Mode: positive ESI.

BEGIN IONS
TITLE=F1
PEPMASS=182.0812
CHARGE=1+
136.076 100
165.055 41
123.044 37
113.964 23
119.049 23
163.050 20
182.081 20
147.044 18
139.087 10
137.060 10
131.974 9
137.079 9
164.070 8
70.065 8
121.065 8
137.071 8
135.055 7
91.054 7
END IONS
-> [M+H]+ of C9H11NO3. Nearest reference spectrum Tyrosine, NC(Cc1ccc(O)cc1)C(=O)O; the fit is partial, so an isomer is as likely. Compound class: Organic acids and derivatives / Carboxylic acids and derivatives. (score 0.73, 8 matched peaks). tR 37 s.
Assigned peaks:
  91.054 C7H7+ (loss of C2H5NO3)
  119.049 C8H7O+ (loss of CH5NO2)
  121.065 C8H9O+ (loss of CH3NO2)
  123.044 C7H7O2+ (loss of C2H5NO)
  136.076 C8H10NO+ (loss of CH2O2)
  137.060 C8H9O2+ (loss of CH3NO)
  147.044 C9H7O2+ (loss of H2O + NH3)
  165.055 C9H9O3+ (loss of NH3)
  182.081 precursor

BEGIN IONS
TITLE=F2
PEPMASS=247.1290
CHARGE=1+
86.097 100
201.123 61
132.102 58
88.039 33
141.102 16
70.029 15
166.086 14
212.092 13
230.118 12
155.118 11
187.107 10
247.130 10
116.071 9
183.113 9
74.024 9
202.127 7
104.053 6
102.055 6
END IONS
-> Composition C10H19N2O5+; not identified further. Confidence 1.00. tR 42 s.
Assigned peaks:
  70.029 C3H4NO+ (loss of C7H15NO4)
  74.024 C2H4NO2+ (loss of C8H15NO3)
  86.097 C5H12N+ (loss of C5H7NO5)
  88.039 C3H6NO2+ (loss of C7H13NO3)
  102.055 C4H8NO2+ (loss of C6H11NO3)
  116.071 C5H10NO2+ (loss of C5H9NO3)
  132.102 C6H14NO2+ (loss of C4H5NO3)
  141.102 C7H13N2O+ (loss of C3H6O4)
  155.118 C8H15N2O+ (loss of C2H4O4)
  166.086 C9H12NO2+ (loss of CH7NO3)
  183.113 C9H15N2O2+ (loss of CH2O2 + H2O)
  187.107 C8H15N2O3+ (loss of C2H4O2)
  201.123 C9H17N2O3+ (loss of CH2O2)
  212.092 C10H14NO4+ (loss of H2O + NH3)
  247.130 precursor

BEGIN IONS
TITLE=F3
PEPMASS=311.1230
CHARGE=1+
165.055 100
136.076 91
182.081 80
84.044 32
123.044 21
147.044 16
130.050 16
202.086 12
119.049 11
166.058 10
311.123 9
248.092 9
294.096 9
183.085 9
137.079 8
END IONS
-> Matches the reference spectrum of Glutamyltyrosine. Formula C14H18N2O6, ion [M+H]+, structure NC(CCC(O)=NC(Cc1ccc(O)cc1)C(=O)O)C(=O)O. Compound class: Carboxylic acids and derivatives. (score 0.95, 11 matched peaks). tR 35 s.
Assigned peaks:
  84.044 C4H6NO+
  119.049 C8H7O+ (loss of C6H12N2O5)
  123.044 C7H7O2+ (loss of C7H12N2O4)
  130.050 C5H8NO3+ (loss of C9H11NO3)
  136.076 C8H10NO+ tyrosine immonium
  147.044 C9H7O2+ (loss of C5H12N2O4)
  165.055 C9H9O3+ from *C(Cc1ccc(O)cc1)C(=O)O
  182.081 C9H12NO3+ (loss of C5H7NO3)
  202.086 C12H12NO2+ (loss of C2H7NO4)
  248.092 C13H14NO4+ (loss of CH5NO2)
  294.096 C14H16NO6+ (loss of NH3)
  311.123 precursor

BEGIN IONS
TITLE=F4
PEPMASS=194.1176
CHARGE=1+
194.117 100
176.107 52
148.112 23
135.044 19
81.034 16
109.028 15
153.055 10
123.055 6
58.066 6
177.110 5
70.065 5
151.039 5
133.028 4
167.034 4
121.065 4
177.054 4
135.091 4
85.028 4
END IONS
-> Composition C11H16NO2+; not identified further. Confidence 0.99. tR 43 s.
Assigned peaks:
  58.066 C3H8N+ (loss of C8H8O2)
  70.065 C4H8N+ (loss of C7H8O2)
  81.034 C5H5O+ (loss of C6H11NO)
  85.028 C4H5O2+ (loss of C7H11N)
  109.028 C6H5O2+ (loss of C5H11N)
  121.065 C8H9O+ (loss of C3H7NO)
  135.044 C8H7O2+ (loss of C3H9N)
  148.112 C10H14N+ (loss of CH2O2)
  176.107 C11H14NO+ (loss of H2O)
  194.117 precursor

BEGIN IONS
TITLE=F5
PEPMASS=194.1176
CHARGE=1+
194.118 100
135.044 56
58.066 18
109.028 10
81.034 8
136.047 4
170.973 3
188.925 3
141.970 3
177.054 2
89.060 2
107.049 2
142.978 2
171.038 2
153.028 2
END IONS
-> Composition C11H16NO2+; not identified further. Confidence 1.00. tR 3 s.
Candidates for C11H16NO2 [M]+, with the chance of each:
  (4-carboxyphenyl)methyl-trimethylazanium, C[N+](C)(C)Cc1ccc(C(=O)O)cc1: 30%
  (3-carboxyphenyl)methyl-trimethylazanium, C[N+](C)(C)Cc1cccc(C(=O)O)c1: 4%
  none of these: 66%
Assigned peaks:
  58.066 C3H8N+ (loss of C8H8O2)
  81.034 C5H5O+ (loss of C6H11NO)
  109.028 C6H5O2+ (loss of C5H11N)
  135.044 C8H7O2+ (loss of C3H9N)
  194.118 precursor

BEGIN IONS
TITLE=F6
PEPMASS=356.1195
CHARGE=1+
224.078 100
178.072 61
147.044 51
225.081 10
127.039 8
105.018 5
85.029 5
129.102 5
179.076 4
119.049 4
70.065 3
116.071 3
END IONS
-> Likely formula C13H17N5O7 ([M+H]+, ion C13H18N5O7+). Class: Purine nucleosides. Confidence 0.99. tR 41 s.
Candidates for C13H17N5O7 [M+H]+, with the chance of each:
  CC(Nc1nc(O)c2ncn(C3OC(CO)C(O)C3O)c2n1)C(=O)O: 15%
  none of these: 85%
Assigned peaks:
  85.029 C4H5O2+
  105.018 C3H5O4+
  127.039 C6H7O3+
  129.102 C6H13N2O+
  147.044 C9H7O2+
  178.072 C7H8N5O+ (loss of C6H10O6)
  224.078 C8H10N5O3+ (loss of C5H8O4)

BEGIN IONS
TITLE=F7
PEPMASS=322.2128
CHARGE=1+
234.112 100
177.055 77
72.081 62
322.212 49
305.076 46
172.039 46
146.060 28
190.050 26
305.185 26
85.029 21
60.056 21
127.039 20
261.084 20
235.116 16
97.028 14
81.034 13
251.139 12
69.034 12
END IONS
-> Likely formula C17H27N3O3 ([M+H]+, ion C17H28N3O3+). Confidence 0.85. tR 44 s.
Candidates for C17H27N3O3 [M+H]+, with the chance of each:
  COc1cc(C=CC(=O)NCCCCNCCCN)ccc1O: 22%
  COc1cc(C=CC(=O)NCCCNCCCCN)ccc1O (in silico): 11%
  none of these: 67%
Assigned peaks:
  69.034 C4H5O+
  72.081 C4H10N+
  81.034 C5H5O+
  85.029 C4H5O2+
  97.028 C5H5O2+
  127.039 C6H7O3+ (loss of C11H21N3)
  146.060 C9H8NO+ (loss of C8H20N2O2)
  172.039 C10H6NO2+ (loss of C7H22N2O)
  177.055 C10H9O3+ (loss of C7H19N3)
  234.112 C13H16NO3+ (loss of C4H12N2)
  251.139 C13H19N2O3+ (loss of C4H9N)
  305.185 C17H25N2O3+ (loss of NH3)
  322.212 precursor

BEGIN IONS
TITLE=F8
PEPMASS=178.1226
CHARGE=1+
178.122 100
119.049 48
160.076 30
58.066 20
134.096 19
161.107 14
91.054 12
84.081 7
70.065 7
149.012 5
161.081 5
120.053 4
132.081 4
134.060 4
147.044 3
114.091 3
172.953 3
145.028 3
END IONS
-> Composition C11H16NO+; not identified further. Confidence 0.99. tR 39 s.
Candidates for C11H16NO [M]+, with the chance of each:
  (2-formylphenyl)methyl-trimethylazanium, C[N+](C)(C)Cc1ccccc1C=O: 40%
  trimethyl(phenacyl)azanium, C[N+](C)(C)CC(=O)c1ccccc1: 23%
  none of these: 37%
Assigned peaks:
  58.066 C3H8N+ (loss of C8H8O)
  70.065 C4H8N+ (loss of C7H8O)
  84.081 C5H10N+ (loss of C6H6O)
  91.054 C7H7+ (loss of C4H9NO)
  114.091 C6H12NO+ (loss of C5H4)
  119.049 C8H7O+ (loss of C3H9N)
  132.081 C9H10N+ (loss of C2H6O)
  134.060 C8H8NO+ (loss of C3H8)
  134.096 C9H12N+ (loss of C2H4O)
  178.122 precursor

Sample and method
Source: Mus musculus
MS platform: Q Exactive
Study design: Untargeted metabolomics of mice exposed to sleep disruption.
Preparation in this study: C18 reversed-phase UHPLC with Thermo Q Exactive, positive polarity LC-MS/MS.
Treatment: sleep disruption (group not specified)
Strain: C57BL/6N
Method: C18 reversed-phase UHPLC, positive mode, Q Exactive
Study: ONR MouseStudy
Accession: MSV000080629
